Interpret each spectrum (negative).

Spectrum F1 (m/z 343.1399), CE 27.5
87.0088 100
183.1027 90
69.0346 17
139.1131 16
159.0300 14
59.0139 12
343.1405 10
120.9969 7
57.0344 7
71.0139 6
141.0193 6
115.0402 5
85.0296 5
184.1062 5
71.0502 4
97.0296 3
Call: Likely formula C16H24O8 ([M-H]-, ion C16H23O8-).
Annotated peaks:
  57.0344: C3H5O-
  59.0139: C2H3O2-
  69.0346: C4H5O-
  71.0139: C3H3O2-
  71.0502: C4H7O-
  85.0296: C4H5O2-
  87.0088: C3H3O3-
  115.0402: C5H7O3-
  139.1131: C9H15O-
  141.0193: C6H5O4-
  159.0300: C6H7O5- loss of C10H16O3
  183.1027: C10H15O3- loss of C6H8O5
  343.1405: C16H23O8- precursor

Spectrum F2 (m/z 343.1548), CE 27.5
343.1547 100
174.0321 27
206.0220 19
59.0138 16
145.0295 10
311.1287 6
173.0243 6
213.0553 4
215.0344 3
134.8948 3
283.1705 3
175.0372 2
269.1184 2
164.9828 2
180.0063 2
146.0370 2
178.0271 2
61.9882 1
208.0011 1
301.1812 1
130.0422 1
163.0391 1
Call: Likely formula C20H24O5 ([M-H]-, ion C20H23O5-).
Annotated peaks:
  59.0138: C2H3O2-
  145.0295: C9H5O2- loss of C11H18O3
  174.0321: C10H6O3-•
  206.0220: C10H6O5-•
  269.1184: C17H17O3- loss of C3H6O2
  311.1287: C19H19O4- loss of CH4O
  343.1547: C20H23O5- precursor

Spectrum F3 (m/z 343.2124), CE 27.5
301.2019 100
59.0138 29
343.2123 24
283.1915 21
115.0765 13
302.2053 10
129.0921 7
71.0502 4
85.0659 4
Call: Ion formula C18H31O6-; adduct and structure open.
Annotated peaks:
  59.0138: C2H3O2-
  115.0765: C6H11O2-
  129.0921: C7H13O2-
  283.1915: C16H27O4- loss of C2H4O2
  301.2019: C16H29O5- loss of C2H2O
  343.2123: C18H31O6- precursor

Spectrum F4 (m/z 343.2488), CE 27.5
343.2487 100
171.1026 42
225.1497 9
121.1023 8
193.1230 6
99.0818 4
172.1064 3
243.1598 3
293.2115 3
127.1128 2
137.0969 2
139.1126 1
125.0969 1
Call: Likely formula C19H36O5 ([M-H]-, ion C19H35O5-). Class: Fatty Acyls.
Annotated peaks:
  99.0818: C6H11O-
  121.1023: C9H13-
  171.1026: C9H15O3- loss of C10H20O2
  225.1497: C13H21O3- loss of C6H14O2
  243.1598: C13H23O4- loss of C6H12O
  343.2487: C19H35O5- precursor
Candidates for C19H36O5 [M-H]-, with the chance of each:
  9,13-dihydroxy-10-methoxyoctadec-11-enoic acid, CCCCCC(O)C=CC(OC)C(O)CCCCCCCC(=O)O (0.30)
  9,12-dihydroxy-13-methoxyoctadec-10-enoic acid, CCCCCC(OC)C(O)C=CC(O)CCCCCCCC(=O)O (0.06)
  9,13-dihydroxy-12-methoxyoctadec-10-enoic acid, CCCCCC(O)C(C=CC(O)CCCCCCCC(=O)O)OC (0.05)
  other (0.59)

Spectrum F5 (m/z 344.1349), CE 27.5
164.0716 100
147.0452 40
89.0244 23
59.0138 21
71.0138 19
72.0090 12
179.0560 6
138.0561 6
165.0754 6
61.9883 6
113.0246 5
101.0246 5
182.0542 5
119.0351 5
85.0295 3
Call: Ion formula C15H22NO8-; adduct and structure open.
Annotated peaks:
  59.0138: C2H3O2-
  71.0138: C3H3O2-
  72.0090: C2H2NO2-
  89.0244: C3H5O3-
  101.0246: C4H5O3-
  113.0246: C5H5O3-
  119.0351: C4H7O4-
  138.0561: C7H8NO2-
  147.0452: C9H7O2- loss of C6H15NO6
  164.0716: C9H10NO2- loss of C6H12O6
  179.0560: C6H11O6- loss of C9H11NO2

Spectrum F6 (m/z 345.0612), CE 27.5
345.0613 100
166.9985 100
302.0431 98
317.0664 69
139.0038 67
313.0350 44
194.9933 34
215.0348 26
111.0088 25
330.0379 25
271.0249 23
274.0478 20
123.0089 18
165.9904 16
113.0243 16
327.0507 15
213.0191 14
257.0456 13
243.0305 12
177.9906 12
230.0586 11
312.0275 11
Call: Ion formula C17H13O8-; adduct and structure open.
Annotated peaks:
  111.0088: C5H3O3-
  113.0243: C5H5O3-
  215.0348: C12H7O4- loss of C5H6O4
  230.0586: C13H10O4-•
  243.0305: C13H7O5- loss of C4H6O3
  257.0456: C14H9O5- loss of C3H4O3
  302.0431: C15H10O7-•
  317.0664: C16H13O7- loss of CO
  327.0507: C17H11O7- loss of H2O
  330.0379: C16H10O8-•
  345.0613: C17H13O8- precursor

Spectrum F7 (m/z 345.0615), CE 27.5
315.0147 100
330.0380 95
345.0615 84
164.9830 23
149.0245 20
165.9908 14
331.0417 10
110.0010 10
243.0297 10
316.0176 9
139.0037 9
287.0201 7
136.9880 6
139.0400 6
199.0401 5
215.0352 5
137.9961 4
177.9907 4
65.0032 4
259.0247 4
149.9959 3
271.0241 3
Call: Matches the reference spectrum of Axillarin. Formula C17H14O8, ion [M-H]-, structure COc1c(O)cc2oc(-c3ccc(O)c(O)c3)c(OC)c(=O)c2c1O. The spectrum does not separate it from Limocitrin (COc1cc(-c2oc3c(OC)c(O)cc(O)c3c(=O)c2O)ccc1O). Compound class: Phenylpropanoids and polyketides > Flavonoids.
Annotated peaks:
  65.0032: C4HO-
  139.0400: C7H7O3-
  149.0245: C8H5O3- loss of C9H8O5
  199.0401: C12H7O3- loss of C5H6O5
  215.0352: C12H7O4- loss of C5H6O4
  243.0297: C13H7O5- loss of C4H6O3
  259.0247: C13H7O6- loss of C4H6O2
  330.0380: C16H10O8-•
  345.0615: C17H13O8- precursor

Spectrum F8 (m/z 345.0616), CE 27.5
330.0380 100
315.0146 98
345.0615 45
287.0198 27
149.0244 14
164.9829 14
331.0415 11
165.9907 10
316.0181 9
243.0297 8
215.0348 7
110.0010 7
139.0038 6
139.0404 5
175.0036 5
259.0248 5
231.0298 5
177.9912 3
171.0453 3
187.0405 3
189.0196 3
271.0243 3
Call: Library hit: Axillarin; C17H14O8; [M-H]-; COc1c(O)cc2oc(-c3ccc(O)c(O)c3)c(OC)c(=O)c2c1O.
Annotated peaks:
  139.0404: C7H7O3-
  149.0244: C8H5O3- loss of C9H8O5
  171.0453: C11H7O2- loss of C6H6O6
  187.0405: C11H7O3- loss of C6H6O5
  215.0348: C12H7O4- loss of C5H6O4
  231.0298: C12H7O5- loss of C5H6O3
  243.0297: C13H7O5- loss of C4H6O3
  259.0248: C13H7O6- loss of C4H6O2
  330.0380: C16H10O8-•
  345.0615: C17H13O8- precursor

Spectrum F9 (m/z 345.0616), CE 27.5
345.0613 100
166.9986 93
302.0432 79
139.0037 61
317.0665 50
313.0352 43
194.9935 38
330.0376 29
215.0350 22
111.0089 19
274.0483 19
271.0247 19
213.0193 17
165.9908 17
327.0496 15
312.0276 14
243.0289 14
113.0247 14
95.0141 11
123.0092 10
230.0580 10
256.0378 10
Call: Ion formula C17H13O8-; adduct and structure open.
Annotated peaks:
  95.0141: C5H3O2-
  111.0089: C5H3O3-
  113.0247: C5H5O3-
  215.0350: C12H7O4- loss of C5H6O4
  256.0378: C14H8O5-•
  274.0483: C14H10O6-•
  302.0432: C15H10O7-•
  313.0352: C16H9O7- loss of CH4O
  317.0665: C16H13O7- loss of CO
  345.0613: C17H13O8- precursor

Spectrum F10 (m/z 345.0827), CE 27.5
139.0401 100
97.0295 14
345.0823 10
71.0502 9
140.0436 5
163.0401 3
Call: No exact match. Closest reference: Phloracetophenone 4'-O-glucoside, CC(=O)c1c(O)cc(OC2OC(CO)C(O)C(O)C2O)cc1O ([M-H]- 329.0878), shifted by +15.9949 (+O). 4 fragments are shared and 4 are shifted. That gives C14H18O10 ([M-H]-). The scaffold is a hypothesis.
Annotated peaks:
  97.0295: C5H5O2-
  139.0401: C7H7O3-
  163.0401: C9H7O3- loss of C5H10O7
  345.0823: C14H17O10- precursor

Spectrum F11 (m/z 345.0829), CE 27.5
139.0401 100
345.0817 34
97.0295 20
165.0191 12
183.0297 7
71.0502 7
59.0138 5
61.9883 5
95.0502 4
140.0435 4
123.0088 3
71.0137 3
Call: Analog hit: Phloracetophenone 4'-O-glucoside | CC(=O)c1c(O)cc(OC2OC(CO)C(O)C(O)C2O)cc1O | [M-H]- | delta +15.9949 | +O. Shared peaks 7, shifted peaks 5. So [M-H]- of C14H18O10. The scaffold is a hypothesis.
Annotated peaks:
  59.0138: C2H3O2-
  71.0137: C3H3O2-
  95.0502: C6H7O-
  97.0295: C5H5O2-
  139.0401: C7H7O3-
  165.0191: C8H5O4- loss of C6H12O6
  183.0297: C8H7O5- loss of C6H10O5
  345.0817: C14H17O10- precursor

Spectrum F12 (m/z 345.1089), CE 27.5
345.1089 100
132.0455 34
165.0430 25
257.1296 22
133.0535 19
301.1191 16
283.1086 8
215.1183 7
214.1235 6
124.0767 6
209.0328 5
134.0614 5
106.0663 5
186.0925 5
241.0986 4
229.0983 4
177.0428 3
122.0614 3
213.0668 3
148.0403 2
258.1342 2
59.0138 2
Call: Likely formula C17H18N2O6 ([M-H]-, ion C17H17N2O6-).
Annotated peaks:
  59.0138: C2H3O2-
  106.0663: C7H8N-
  122.0614: C7H8NO-
  124.0767: C7H10NO-
  132.0455: C8H6NO-
  133.0535: C8H7NO-•
  134.0614: C8H8NO-
  148.0403: C8H6NO2- loss of C9H11NO4
  165.0430: C8H7NO3-•
  186.0925: C12H12NO- loss of C5H5NO5
  209.0328: C9H7NO5-•
  213.0668: C12H9N2O2- loss of C5H8O4
  214.1235: C14H16NO- loss of C3HNO5
  229.0983: C13H13N2O2- loss of C4H4O4
  241.0986: C14H13N2O2- loss of C3H4O4
  257.1296: C15H17N2O2- loss of C2O4
  283.1086: C16H15N2O3- loss of CH2O3
  301.1191: C16H17N2O4- loss of CO2
  345.1089: C17H17N2O6- precursor

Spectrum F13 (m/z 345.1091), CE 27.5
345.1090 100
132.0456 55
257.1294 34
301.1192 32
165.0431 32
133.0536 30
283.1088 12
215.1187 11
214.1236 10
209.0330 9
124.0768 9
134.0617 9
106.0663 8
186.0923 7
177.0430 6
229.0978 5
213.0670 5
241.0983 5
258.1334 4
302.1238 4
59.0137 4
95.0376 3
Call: Likely formula C17H18N2O6 ([M-H]-, ion C17H17N2O6-).
Annotated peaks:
  59.0137: C2H3O2-
  106.0663: C7H8N-
  124.0768: C7H10NO-
  132.0456: C8H6NO-
  133.0536: C8H7NO-•
  134.0617: C8H8NO-
  165.0431: C8H7NO3-•
  177.0430: C9H7NO3-•
  186.0923: C12H12NO- loss of C5H5NO5
  209.0330: C9H7NO5-•
  213.0670: C12H9N2O2- loss of C5H8O4
  214.1236: C14H16NO- loss of C3HNO5
  215.1187: C13H15N2O- loss of C4H2O5
  241.0983: C14H13N2O2- loss of C3H4O4
  257.1294: C15H17N2O2- loss of C2O4
  283.1088: C16H15N2O3- loss of CH2O3
  301.1192: C16H17N2O4- loss of CO2
  345.1090: C17H17N2O6- precursor

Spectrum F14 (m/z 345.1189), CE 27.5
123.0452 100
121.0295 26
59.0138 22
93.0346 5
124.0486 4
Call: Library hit: Salicin; C13H18O7; [M+CH3COO]-; OCC1OC(Oc2ccccc2CO)C(O)C(O)C1O. A positional isomer or stereoisomer could give the same spectrum. Class: Organic oxygen compounds / Organooxygen compounds.
Annotated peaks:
  59.0138: C2H3O2-
  93.0346: C6H5O-
  121.0295: C7H5O2-
  123.0452: C7H7O2-

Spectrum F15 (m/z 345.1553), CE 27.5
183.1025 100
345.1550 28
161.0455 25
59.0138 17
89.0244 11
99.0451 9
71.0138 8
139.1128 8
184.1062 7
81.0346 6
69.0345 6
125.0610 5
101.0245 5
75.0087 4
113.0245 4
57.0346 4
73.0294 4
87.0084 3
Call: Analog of 2-[4-(3-hydroxybutyl)phenoxy]-6-(hydroxymethyl)oxane-3,4,5-triol (CC(O)CCc1ccc(OC2OC(CO)C(O)C(O)C2O)cc1); mass difference +18.0106, +H2O. 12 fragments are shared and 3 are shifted. Ion formula C16H25O8-. The scaffold is a hypothesis.
Annotated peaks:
  57.0346: C3H5O-
  59.0138: C2H3O2-
  71.0138: C3H3O2-
  73.0294: C3H5O2-
  75.0087: C2H3O3-
  87.0084: C3H3O3-
  89.0244: C3H5O3-
  101.0245: C4H5O3-
  113.0245: C5H5O3-
  161.0455: C6H9O5- loss of C10H16O3
  183.1025: C10H15O3- loss of C6H10O5
  345.1550: C16H25O8- precursor

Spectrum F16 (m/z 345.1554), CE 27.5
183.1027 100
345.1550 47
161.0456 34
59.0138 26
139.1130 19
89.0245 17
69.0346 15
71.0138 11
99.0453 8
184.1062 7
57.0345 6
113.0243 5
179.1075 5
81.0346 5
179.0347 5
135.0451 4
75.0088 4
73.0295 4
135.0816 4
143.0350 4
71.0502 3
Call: Ion formula C16H25O8-; adduct and structure open.
Annotated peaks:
  57.0345: C3H5O-
  59.0138: C2H3O2-
  69.0346: C4H5O-
  71.0138: C3H3O2-
  75.0088: C2H3O3-
  81.0346: C5H5O-
  89.0245: C3H5O3-
  99.0453: C5H7O2-
  113.0243: C5H5O3-
  135.0451: C8H7O2-
  139.1130: C9H15O-
  161.0456: C6H9O5- loss of C10H16O3
  179.0347: C9H7O4- loss of C7H18O4
  179.1075: C11H15O2- loss of C5H10O6
  183.1027: C10H15O3- loss of C6H10O5
  345.1550: C16H25O8- precursor

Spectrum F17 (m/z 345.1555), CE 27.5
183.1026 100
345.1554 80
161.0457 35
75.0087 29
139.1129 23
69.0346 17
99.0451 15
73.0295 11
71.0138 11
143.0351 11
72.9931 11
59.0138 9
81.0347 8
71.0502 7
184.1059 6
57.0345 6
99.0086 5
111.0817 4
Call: Ion formula C16H25O8-; adduct and structure open.
Annotated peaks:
  57.0345: C3H5O-
  59.0138: C2H3O2-
  69.0346: C4H5O-
  71.0138: C3H3O2-
  71.0502: C4H7O-
  72.9931: C2HO3-
  73.0295: C3H5O2-
  75.0087: C2H3O3-
  81.0347: C5H5O-
  99.0086: C4H3O3-
  99.0451: C5H7O2-
  111.0817: C7H11O-
  139.1129: C9H15O-
  143.0351: C6H7O4-
  161.0457: C6H9O5- loss of C10H16O3
  183.1026: C10H15O3- loss of C6H10O5
  345.1554: C16H25O8- precursor

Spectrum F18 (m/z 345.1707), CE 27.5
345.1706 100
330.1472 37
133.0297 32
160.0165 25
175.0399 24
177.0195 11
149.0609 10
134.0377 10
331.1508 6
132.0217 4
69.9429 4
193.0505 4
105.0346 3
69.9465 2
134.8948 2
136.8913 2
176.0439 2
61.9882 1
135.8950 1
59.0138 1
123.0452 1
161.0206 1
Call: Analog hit: (4,7,7-trimethyl-3-bicyclo[2.2.1]heptanyl) (E)-3-(4-hydroxy-3-methoxyphenyl)prop-2-enoate | COc1cc(C=CC(=O)OC2CC3CCC2(C)C3(C)C)ccc1O | [M-H]- | delta +15.9949 | +O. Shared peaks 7, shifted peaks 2. So [M-H]- of C20H26O5. Treat the relationship as a lead only.
Annotated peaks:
  105.0346: C7H5O-
  123.0452: C7H7O2-
  133.0297: C8H5O2-
  134.0377: C8H6O2-•
  175.0399: C10H7O3- loss of C10H18O2
  177.0195: C9H5O4- loss of C11H20O
  330.1472: C19H22O5-•
  345.1706: C20H25O5- precursor

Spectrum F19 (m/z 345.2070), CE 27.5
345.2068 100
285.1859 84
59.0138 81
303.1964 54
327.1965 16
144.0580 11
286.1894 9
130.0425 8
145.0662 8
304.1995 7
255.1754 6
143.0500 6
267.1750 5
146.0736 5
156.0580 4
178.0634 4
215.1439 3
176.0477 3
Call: Ion formula C21H29O4-; adduct and structure open.
Annotated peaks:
  59.0138: C2H3O2-
  143.0500: C10H7O-
  144.0580: C10H8O-•
  145.0662: C10H9O-
  255.1754: C18H23O- loss of C3H6O3
  285.1859: C19H25O2- loss of C2H4O2
  303.1964: C19H27O3- loss of C2H2O
  327.1965: C21H27O3- loss of H2O
  345.2068: C21H29O4- precursor

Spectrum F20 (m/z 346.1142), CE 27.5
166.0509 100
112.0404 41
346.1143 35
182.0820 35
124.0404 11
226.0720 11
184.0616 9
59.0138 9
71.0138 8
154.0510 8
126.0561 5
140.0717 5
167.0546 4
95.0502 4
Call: Likely formula C14H21NO9 ([M-H]-, ion C14H20NO9-).
Annotated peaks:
  59.0138: C2H3O2-
  71.0138: C3H3O2-
  112.0404: C5H6NO2-
  124.0404: C6H6NO2-
  126.0561: C6H8NO2-
  140.0717: C7H10NO2-
  154.0510: C7H8NO3- loss of C7H12O6
  166.0509: C8H8NO3- loss of C6H12O6
  182.0820: C9H12NO3- loss of C5H8O6
  184.0616: C8H10NO4- loss of C6H10O5
  226.0720: C10H12NO5- loss of C4H8O4
  346.1143: C14H20NO9- precursor

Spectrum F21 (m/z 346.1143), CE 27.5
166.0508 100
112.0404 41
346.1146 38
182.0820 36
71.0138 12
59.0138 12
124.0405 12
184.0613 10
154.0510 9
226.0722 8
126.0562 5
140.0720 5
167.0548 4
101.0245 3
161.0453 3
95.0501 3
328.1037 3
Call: Likely formula C14H21NO9 ([M-H]-, ion C14H20NO9-).
Annotated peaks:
  59.0138: C2H3O2-
  71.0138: C3H3O2-
  112.0404: C5H6NO2-
  124.0405: C6H6NO2-
  126.0562: C6H8NO2-
  140.0720: C7H10NO2-
  154.0510: C7H8NO3- loss of C7H12O6
  166.0508: C8H8NO3- loss of C6H12O6
  182.0820: C9H12NO3- loss of C5H8O6
  184.0613: C8H10NO4- loss of C6H10O5
  226.0722: C10H12NO5- loss of C4H8O4
  346.1146: C14H20NO9- precursor

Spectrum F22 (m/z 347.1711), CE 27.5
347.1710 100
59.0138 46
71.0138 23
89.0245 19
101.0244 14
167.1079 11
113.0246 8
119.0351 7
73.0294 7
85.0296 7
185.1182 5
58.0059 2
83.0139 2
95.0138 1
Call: Ion formula C16H27O8-; adduct and structure open.
Annotated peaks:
  59.0138: C2H3O2-
  71.0138: C3H3O2-
  73.0294: C3H5O2-
  83.0139: C4H3O2-
  85.0296: C4H5O2-
  89.0245: C3H5O3-
  101.0244: C4H5O3-
  113.0246: C5H5O3-
  119.0351: C4H7O4-
  167.1079: C10H15O2- loss of C6H12O6
  185.1182: C10H17O3- loss of C6H10O5
  347.1710: C16H27O8- precursor

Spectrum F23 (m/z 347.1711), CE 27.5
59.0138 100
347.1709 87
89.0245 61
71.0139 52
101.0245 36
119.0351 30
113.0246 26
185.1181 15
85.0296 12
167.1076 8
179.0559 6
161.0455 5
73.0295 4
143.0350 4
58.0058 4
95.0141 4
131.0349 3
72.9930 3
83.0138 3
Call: Ion formula C16H27O8-; adduct and structure open.
Annotated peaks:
  59.0138: C2H3O2-
  71.0139: C3H3O2-
  73.0295: C3H5O2-
  85.0296: C4H5O2-
  89.0245: C3H5O3-
  101.0245: C4H5O3-
  113.0246: C5H5O3-
  119.0351: C4H7O4-
  143.0350: C6H7O4-
  161.0455: C6H9O5- loss of C10H18O3
  167.1076: C10H15O2- loss of C6H12O6
  179.0559: C6H11O6- loss of C10H16O2
  185.1181: C10H17O3- loss of C6H10O5
  347.1709: C16H27O8- precursor

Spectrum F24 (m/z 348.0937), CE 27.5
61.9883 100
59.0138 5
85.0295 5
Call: Ion formula probably C13H18NO10-.
Annotated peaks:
  59.0138: C2H3O2-
  85.0295: C4H5O2-

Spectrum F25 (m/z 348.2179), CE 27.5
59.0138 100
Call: Likely formula C20H31NO4 ([M-H]-, ion C20H30NO4-).
Annotated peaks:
  59.0138: C2H3O2-

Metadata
Organism listed for the study: Zanthoxylum armatum
Instrument: Q Exactive
Project: Reference metabolome of Zanthoxylum armatum, several tissues, redundant spectra removed
